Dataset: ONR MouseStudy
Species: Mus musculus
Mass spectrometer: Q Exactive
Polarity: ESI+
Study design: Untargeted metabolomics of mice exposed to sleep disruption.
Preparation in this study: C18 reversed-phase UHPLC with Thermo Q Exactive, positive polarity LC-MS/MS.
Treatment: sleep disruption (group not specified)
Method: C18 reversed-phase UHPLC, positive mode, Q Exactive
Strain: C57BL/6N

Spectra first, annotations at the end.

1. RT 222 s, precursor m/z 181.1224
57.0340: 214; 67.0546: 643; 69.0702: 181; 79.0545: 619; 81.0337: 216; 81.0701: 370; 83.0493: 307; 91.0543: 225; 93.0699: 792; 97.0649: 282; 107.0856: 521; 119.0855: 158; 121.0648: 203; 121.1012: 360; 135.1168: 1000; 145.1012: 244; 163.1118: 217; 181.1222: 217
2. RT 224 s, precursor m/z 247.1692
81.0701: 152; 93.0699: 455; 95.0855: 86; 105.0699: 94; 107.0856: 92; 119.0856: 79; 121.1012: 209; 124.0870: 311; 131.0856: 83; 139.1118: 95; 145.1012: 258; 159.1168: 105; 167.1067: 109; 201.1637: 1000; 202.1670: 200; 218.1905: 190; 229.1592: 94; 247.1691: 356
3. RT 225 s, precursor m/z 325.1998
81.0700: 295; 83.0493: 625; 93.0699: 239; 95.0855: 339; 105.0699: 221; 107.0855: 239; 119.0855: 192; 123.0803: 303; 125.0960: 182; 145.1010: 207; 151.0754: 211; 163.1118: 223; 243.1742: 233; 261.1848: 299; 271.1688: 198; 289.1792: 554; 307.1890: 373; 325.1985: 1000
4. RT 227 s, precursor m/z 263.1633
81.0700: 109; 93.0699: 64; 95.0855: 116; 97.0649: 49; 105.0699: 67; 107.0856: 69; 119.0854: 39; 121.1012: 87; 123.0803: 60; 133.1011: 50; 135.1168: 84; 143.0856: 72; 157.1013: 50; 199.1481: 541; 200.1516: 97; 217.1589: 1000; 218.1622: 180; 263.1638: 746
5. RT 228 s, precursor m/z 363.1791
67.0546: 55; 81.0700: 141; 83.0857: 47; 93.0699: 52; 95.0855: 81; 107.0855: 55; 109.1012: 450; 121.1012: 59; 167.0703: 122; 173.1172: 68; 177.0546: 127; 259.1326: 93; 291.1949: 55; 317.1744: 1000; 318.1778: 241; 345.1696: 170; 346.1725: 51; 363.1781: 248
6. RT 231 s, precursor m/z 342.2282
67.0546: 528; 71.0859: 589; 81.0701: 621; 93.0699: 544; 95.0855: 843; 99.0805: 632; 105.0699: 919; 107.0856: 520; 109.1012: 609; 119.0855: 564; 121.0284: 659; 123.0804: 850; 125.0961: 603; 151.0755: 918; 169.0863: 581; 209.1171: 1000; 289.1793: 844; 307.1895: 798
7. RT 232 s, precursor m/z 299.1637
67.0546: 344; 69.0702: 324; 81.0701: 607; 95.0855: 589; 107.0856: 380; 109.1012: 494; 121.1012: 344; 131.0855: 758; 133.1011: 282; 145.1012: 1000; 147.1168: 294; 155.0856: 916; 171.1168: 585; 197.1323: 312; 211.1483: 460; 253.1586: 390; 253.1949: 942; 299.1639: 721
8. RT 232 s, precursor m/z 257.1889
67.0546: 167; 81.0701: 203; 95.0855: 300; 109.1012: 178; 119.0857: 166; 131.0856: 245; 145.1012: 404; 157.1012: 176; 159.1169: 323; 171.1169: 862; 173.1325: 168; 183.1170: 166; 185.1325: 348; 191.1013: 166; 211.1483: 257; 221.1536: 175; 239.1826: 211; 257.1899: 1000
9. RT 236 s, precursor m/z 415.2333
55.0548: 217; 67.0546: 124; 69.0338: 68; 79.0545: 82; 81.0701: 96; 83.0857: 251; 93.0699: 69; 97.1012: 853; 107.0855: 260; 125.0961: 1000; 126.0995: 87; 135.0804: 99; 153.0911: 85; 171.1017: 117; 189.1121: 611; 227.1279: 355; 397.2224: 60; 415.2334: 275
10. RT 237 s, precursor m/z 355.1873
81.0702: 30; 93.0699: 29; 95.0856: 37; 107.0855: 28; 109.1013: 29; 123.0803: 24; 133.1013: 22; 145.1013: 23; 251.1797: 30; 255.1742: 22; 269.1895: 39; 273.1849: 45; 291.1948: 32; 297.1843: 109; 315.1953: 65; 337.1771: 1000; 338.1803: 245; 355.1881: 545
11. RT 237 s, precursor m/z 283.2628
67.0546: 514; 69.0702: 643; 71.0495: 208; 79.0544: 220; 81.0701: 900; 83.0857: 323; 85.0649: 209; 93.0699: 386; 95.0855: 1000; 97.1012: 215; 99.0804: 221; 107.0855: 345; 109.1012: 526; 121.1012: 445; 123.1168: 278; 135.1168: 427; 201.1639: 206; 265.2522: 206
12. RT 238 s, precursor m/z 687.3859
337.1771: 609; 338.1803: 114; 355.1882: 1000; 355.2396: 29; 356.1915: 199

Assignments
1 (181.1224): Ion formula C11H17O2+; adduct and structure open.
Peaks: 57.0340 = C3H5O+ loss of C8H12O; 67.0546 = C5H7+ loss of C6H10O2; 69.0702 = C5H9+ loss of C6H8O2; 79.0545 = C6H7+ loss of C5H10O2; 81.0337 = C5H5O+ loss of C6H12O; 81.0701 = C6H9+ loss of C5H8O2; 83.0493 = C5H7O+ loss of C6H10O; 91.0543 = C7H7+ loss of C4H10O2; 93.0699 = C7H9+ loss of C4H8O2; 97.0649 = C6H9O+ loss of C5H8O; 107.0856 = C8H11+ loss of C3H6O2; 119.0855 = C9H11+ loss of C2H6O2; 121.0648 = C8H9O+ loss of C3H8O; 135.1168 = C10H15+ loss of CH2O2; 145.1012 = C11H13+ loss of 2 H2O; 163.1118 = C11H15O+ loss of H2O; 181.1222 = C11H17O2+ precursor
2 (247.1692): Likely formula C16H22O2 ([M+H]+, ion C16H23O2+).
Peaks: 81.0701 = C6H9+ loss of C10H14O2; 93.0699 = C7H9+ loss of C9H14O2; 95.0855 = C7H11+ loss of C9H12O2; 105.0699 = C8H9+ loss of C8H14O2; 107.0856 = C8H11+ loss of C8H12O2; 119.0856 = C9H11+ loss of C7H12O2; 131.0856 = C10H11+ loss of C6H12O2; 139.1118 = C9H15O+ loss of C7H8O; 145.1012 = C11H13+ loss of C5H10O2; 159.1168 = C12H15+ loss of C4H8O2; 167.1067 = C10H15O2+ loss of C6H8; 201.1637 = C15H21+ loss of CH2O2; 229.1592 = C16H21O+ loss of H2O; 247.1691 = C16H23O2+ precursor
3 (325.1998): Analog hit: FA 18:2;O3 | [M+H-2H2O]+ | delta +31.9898 | +O2. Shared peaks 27, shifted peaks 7. That gives C18H29O5+. Treat the relationship as a lead only.
Peaks: 81.0700 = C6H9+; 93.0699 = C7H9+; 95.0855 = C7H11+; 105.0699 = C8H9+; 107.0855 = C8H11+; 119.0855 = C9H11+; 123.0803 = C8H11O+; 125.0960 = C8H13O+; 145.1010 = C11H13+ loss of C7H16O5; 151.0754 = C9H11O2+ loss of C9H18O3; 163.1118 = C11H15O+ loss of C7H14O4; 261.1848 = C17H25O2+ loss of CH2O2 + H2O; 271.1688 = C18H23O2+ loss of 3 H2O; 289.1792 = C18H25O3+ loss of 2 H2O; 307.1890 = C18H27O4+ loss of H2O; 325.1985 = C18H29O5+ precursor
4 (263.1633): Level 3: related to the [M+H-H2O]+ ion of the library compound, C=C1CCC2C(C)(C(=O)O)CCCC2(C)C1CCC(=CCO)CO, with -C4H8 (-56.0626 Da). (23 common, 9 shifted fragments) Ion formula C16H23O3+. Treat the relationship as a lead only.
Peaks: 81.0700 = C6H9+ loss of C10H14O3; 93.0699 = C7H9+ loss of C9H14O3; 95.0855 = C7H11+ loss of C9H12O3; 97.0649 = C6H9O+ loss of C10H14O2; 105.0699 = C8H9+ loss of C8H14O3; 107.0856 = C8H11+ loss of C8H12O3; 119.0854 = C9H11+ loss of C7H12O3; 135.1168 = C10H15+ loss of C6H8O3; 143.0856 = C11H11+ loss of C5H12O3; 157.1013 = C12H13+ loss of C4H10O3; 199.1481 = C15H19+ loss of CH2O2 + H2O; 217.1589 = C15H21O+ loss of CH2O2; 263.1638 = C16H23O3+ precursor
5 (363.1791): Likely formula C20H26O6 ([M+H]+, ion C20H27O6+).
Peaks: 67.0546 = C5H7+; 81.0700 = C6H9+; 83.0857 = C6H11+; 93.0699 = C7H9+; 95.0855 = C7H11+; 107.0855 = C8H11+; 109.1012 = C8H13+; 167.0703 = C9H11O3+ loss of C11H16O3; 173.1172 = C9H17O3+ loss of C11H10O3; 177.0546 = C10H9O3+ loss of C10H18O3; 259.1326 = C16H19O3+ loss of C4H8O3; 291.1949 = C18H27O3+ loss of C2O3; 317.1744 = C19H25O4+ loss of CH2O2; 345.1696 = C20H25O5+ loss of H2O; 363.1781 = C20H27O6+ precursor
6 (342.2282): Likely formula C18H28O5 ([M+NH4]+, ion C18H32NO5+).
Peaks: 67.0546 = C5H7+; 71.0859 = C5H11+; 81.0701 = C6H9+; 93.0699 = C7H9+; 95.0855 = C7H11+; 99.0805 = C6H11O+; 105.0699 = C8H9+; 107.0856 = C8H11+; 109.1012 = C8H13+; 119.0855 = C9H11+; 121.0284 = C7H5O2+; 123.0804 = C8H11O+; 125.0961 = C8H13O+; 151.0755 = C9H11O2+ loss of C9H21NO3; 169.0863 = C9H13O3+ loss of C9H19NO2; 209.1171 = C12H17O3+ loss of C6H15NO2; 289.1793 = C18H25O3+ loss of 2 H2O + NH3; 307.1895 = C18H27O4+ loss of H2O + NH3
7 (299.1637): Ion formula C19H23O3+; adduct and structure open.
Peaks: 67.0546 = C5H7+; 69.0702 = C5H9+; 81.0701 = C6H9+; 95.0855 = C7H11+; 107.0856 = C8H11+ loss of C11H12O3; 109.1012 = C8H13+ loss of C11H10O3; 131.0855 = C10H11+ loss of C9H12O3; 145.1012 = C11H13+ loss of C8H10O3; 147.1168 = C11H15+ loss of C8H8O3; 155.0856 = C12H11+ loss of C7H12O3; 171.1168 = C13H15+ loss of C6H8O3; 197.1323 = C15H17+ loss of C4H6O3; 211.1483 = C16H19+ loss of C3H4O3; 253.1586 = C18H21O+ loss of CH2O2; 299.1639 = C19H23O3+ precursor
Structure candidates for C19H22O3 [M+H]+, most likely first: CC(=O)c1ccc2c(c1)C1C(=O)OCC3(C)CCCC2(C)C13: 0.07; CC(C)c1ccc2c(c1)C(=O)CC1C3(C)CCCC21OC3=O: 0.04; none of these: 0.89
8 (257.1889): Ion formula C18H25O+; adduct and structure open.
Peaks: 67.0546 = C5H7+ loss of C13H18O; 81.0701 = C6H9+ loss of C12H16O; 95.0855 = C7H11+ loss of C11H14O; 109.1012 = C8H13+ loss of C10H12O; 119.0857 = C9H11+ loss of C9H14O; 131.0856 = C10H11+ loss of C8H14O; 145.1012 = C11H13+ loss of C7H12O; 157.1012 = C12H13+ loss of C6H12O; 159.1169 = C12H15+ loss of C6H10O; 171.1169 = C13H15+ loss of C5H10O; 173.1325 = C13H17+ loss of C5H8O; 183.1170 = C14H15+ loss of C4H10O; 185.1325 = C14H17+ loss of C4H8O; 211.1483 = C16H19+ loss of C2H6O; 257.1899 = C18H25O+ precursor
9 (415.2333): Ion formula C21H35O8+; adduct and structure open.
Peaks: 55.0548 = C4H7+; 67.0546 = C5H7+; 69.0338 = C4H5O+; 79.0545 = C6H7+; 81.0701 = C6H9+; 83.0857 = C6H11+; 93.0699 = C7H9+; 97.1012 = C7H13+; 107.0855 = C8H11+; 125.0961 = C8H13O+; 135.0804 = C9H11O+; 153.0911 = C9H13O2+; 171.1017 = C9H15O3+; 189.1121 = C9H17O4+; 227.1279 = C12H19O4+ loss of C9H16O4; 397.2224 = C21H33O7+ loss of H2O; 415.2334 = C21H35O8+ precursor
10 (355.1873): Likely formula C20H28O4 ([M+Na]+, ion C20H28NaO4+).
Peaks: 273.1849 = C18H25O2+ loss of C2H3NaO2; 337.1771 = C20H26NaO3+ loss of H2O; 355.1881 = C20H28NaO4+ precursor
11 (283.2628): Likely formula C18H34O2 ([M+H]+, ion C18H35O2+).
Peaks: 67.0546 = C5H7+; 69.0702 = C5H9+; 71.0495 = C4H7O+; 79.0544 = C6H7+; 81.0701 = C6H9+; 83.0857 = C6H11+; 85.0649 = C5H9O+ loss of C13H26O; 93.0699 = C7H9+ loss of C11H26O2; 95.0855 = C7H11+ loss of C11H24O2; 97.1012 = C7H13+ loss of C11H22O2; 99.0804 = C6H11O+ loss of C12H24O; 107.0855 = C8H11+ loss of C10H24O2; 109.1012 = C8H13+ loss of C10H22O2; 123.1168 = C9H15+ loss of C9H20O2; 135.1168 = C10H15+ loss of C8H20O2; 265.2522 = C18H33O+ loss of H2O
12 (687.3859): Ion formula C40H56NaO8+; adduct and structure open.
